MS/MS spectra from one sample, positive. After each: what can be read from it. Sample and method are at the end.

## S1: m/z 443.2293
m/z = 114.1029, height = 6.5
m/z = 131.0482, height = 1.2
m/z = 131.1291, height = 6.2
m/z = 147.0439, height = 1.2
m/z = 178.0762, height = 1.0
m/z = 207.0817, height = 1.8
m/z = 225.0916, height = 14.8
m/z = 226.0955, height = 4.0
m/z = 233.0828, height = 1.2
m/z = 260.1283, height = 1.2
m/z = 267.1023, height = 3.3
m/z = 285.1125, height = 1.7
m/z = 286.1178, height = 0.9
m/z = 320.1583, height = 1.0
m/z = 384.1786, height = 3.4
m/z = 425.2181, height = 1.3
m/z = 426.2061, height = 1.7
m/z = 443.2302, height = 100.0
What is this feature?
Ion C23H31N4O5+, likely [M+H]+ of C23H30N4O5; structure open. (p = 0.88). Elutes at 168 s.
Peak formulas, by exact mass: 114.1029 C5H12N3+ | 131.1291 C5H15N4+ | 147.0439 C9H7O2+ | 225.0916 C15H13O2+ | 233.0828 C14H9N4+ | 260.1283 C15H18NO3+ | 267.1023 C17H15O3+ | 285.1125 C17H17O4+ | 286.1178 C15H16N3O3+ | 384.1786 C20H24N4O4+• | 425.2181 C23H29N4O4+ loss of H2O | 443.2302 C23H31N4O5+ precursor

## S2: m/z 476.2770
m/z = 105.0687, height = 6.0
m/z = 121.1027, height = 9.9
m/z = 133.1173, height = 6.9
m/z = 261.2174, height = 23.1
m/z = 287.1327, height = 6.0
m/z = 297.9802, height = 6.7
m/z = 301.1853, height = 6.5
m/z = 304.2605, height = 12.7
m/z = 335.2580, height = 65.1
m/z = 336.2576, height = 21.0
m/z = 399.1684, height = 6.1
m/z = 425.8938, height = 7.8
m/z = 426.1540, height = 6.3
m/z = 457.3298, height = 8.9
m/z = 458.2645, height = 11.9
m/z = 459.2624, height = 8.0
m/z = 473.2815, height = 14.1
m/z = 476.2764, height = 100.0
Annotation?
lysophosphatidylethanolamine; LPE 18:3; C23H42NO7P; [M+H]+. Elutes at 313 s.
Peak formulas, by exact mass: 335.2580 C21H35O3+ | 476.2764 C23H43NO7P+ precursor

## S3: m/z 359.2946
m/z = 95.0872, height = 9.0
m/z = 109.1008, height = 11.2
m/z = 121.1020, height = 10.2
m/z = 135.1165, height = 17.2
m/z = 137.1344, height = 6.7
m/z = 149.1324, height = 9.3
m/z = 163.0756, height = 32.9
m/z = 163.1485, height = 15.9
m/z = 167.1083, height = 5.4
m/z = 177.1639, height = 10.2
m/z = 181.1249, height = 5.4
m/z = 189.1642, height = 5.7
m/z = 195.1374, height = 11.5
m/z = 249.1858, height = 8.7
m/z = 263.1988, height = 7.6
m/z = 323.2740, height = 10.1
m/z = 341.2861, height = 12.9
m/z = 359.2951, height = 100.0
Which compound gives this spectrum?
The ion is C24H39O2+. Class: Steroids and steroid derivatives. (p = 1.00). Elutes at 368 s.
Peak formulas, by exact mass: 109.1008 C8H13+ | 121.1020 C9H13+ | 135.1165 C10H15+ | 149.1324 C11H17+ | 163.0756 C10H11O2+ | 163.1485 C12H19+ | 177.1639 C13H21+ | 189.1642 C14H21+ | 195.1374 C12H19O2+ | 249.1858 C16H25O2+ | 323.2740 C24H35+ loss of 2 H2O | 359.2951 C24H39O2+ precursor

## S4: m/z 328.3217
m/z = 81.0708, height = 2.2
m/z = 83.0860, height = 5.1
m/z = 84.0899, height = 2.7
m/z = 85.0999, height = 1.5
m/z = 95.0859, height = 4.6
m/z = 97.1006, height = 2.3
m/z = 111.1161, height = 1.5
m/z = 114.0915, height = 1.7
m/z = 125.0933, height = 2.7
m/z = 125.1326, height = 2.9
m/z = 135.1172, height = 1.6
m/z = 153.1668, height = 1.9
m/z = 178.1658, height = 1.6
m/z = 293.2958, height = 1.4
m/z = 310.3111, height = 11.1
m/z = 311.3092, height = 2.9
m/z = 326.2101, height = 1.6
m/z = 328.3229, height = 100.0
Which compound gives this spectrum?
The ion is C20H42NO2+. (p = 0.99). Elutes at 466 s.
Peak formulas, by exact mass: 81.0708 C6H9+ | 83.0860 C6H11+ | 95.0859 C7H11+ | 97.1006 C7H13+ | 111.1161 C8H15+ | 114.0915 C6H12NO+ | 125.1326 C9H17+ | 135.1172 C10H15+ | 310.3111 C20H40NO+ loss of H2O | 328.3229 C20H42NO2+ precursor

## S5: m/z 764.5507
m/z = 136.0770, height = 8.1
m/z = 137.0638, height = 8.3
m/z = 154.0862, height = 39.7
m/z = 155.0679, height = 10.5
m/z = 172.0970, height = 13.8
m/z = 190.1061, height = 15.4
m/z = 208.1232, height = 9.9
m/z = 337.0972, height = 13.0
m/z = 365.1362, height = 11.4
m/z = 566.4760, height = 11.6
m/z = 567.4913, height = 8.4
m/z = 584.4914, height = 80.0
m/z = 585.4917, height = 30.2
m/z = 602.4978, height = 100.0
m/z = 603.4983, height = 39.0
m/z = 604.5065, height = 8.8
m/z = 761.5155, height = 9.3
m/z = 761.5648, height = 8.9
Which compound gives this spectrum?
The ion is C38H79NNaO12+. This ion alone may not settle the call. (p = 0.91). Elutes at 478 s.
Peak formulas, by exact mass: 154.0862 C8H12NO2+ | 155.0679 C6H12NaO3+ | 172.0970 C8H14NO3+ | 566.4760 C32H65NNaO5+ | 602.4978 C34H68NO7+

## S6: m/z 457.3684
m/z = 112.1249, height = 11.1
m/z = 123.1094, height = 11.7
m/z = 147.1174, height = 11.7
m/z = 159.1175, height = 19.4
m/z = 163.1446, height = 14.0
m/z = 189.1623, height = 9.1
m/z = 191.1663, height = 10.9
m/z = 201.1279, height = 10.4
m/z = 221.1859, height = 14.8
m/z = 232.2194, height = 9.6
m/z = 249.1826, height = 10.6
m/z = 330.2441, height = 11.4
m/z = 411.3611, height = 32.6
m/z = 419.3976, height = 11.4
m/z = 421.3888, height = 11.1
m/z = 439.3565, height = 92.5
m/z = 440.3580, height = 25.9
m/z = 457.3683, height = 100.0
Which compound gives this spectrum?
The ion is C30H49O3+. Class: Prenol lipids. (p = 1.00). Elutes at 483 s.
Peak formulas, by exact mass: 147.1174 C11H15+ | 159.1175 C12H15+ | 201.1279 C14H17O+ | 232.2194 C17H28+• | 411.3611 C29H47O+ loss of CH2O2 | 439.3565 C30H47O2+ loss of H2O | 457.3683 C30H49O3+ precursor
Chance of each structure for C30H48O3 [M+H]+: Katonic acid, CC1(C(=O)O)CCC2(C)CCC3(C)C(=CCC4C5(C)CCC(O)C(C)(C)C5CCC43C)C2C1: 7% | Oleanolic acid, CC1(C)CCC2(C(=O)O)CCC3(C)C(=CCC4C5(C)CCC(O)C(C)(C)C5CCC43C)C2C1: 4% | Polpunonic acid, CC1C(=O)CCC2C1(C)CCC1C2(C)CCC2(C)C3CC(C)(C(=O)O)CCC3(C)CCC12C: 4% | other: 85%

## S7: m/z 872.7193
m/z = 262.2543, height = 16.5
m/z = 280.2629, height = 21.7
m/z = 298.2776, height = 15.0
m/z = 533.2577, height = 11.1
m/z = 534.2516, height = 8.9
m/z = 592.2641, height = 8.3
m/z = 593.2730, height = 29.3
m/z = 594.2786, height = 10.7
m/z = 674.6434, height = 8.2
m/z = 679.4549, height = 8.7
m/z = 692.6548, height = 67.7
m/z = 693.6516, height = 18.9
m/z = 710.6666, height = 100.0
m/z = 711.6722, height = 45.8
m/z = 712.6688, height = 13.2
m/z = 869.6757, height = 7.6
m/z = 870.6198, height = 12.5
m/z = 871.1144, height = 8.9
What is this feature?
Ion C50H98NO10+, likely [M+H]+ of C50H97NO10; structure open. Class: Sphingolipids. (p = 0.97). Elutes at 555 s.
Peak formulas, by exact mass: 280.2629 C18H34NO+ | 674.6434 C44H84NO3+ | 692.6548 C44H86NO4+ | 693.6516 C48H85O2+ | 710.6666 C44H88NO5+

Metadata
Species: Homo sapiens
MS platform: maXis
Preparation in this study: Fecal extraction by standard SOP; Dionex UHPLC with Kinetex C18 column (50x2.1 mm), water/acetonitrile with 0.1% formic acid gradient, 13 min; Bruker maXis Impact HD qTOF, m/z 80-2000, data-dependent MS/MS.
Sample metadata: material: feces
Dataset: Danone fermentation study
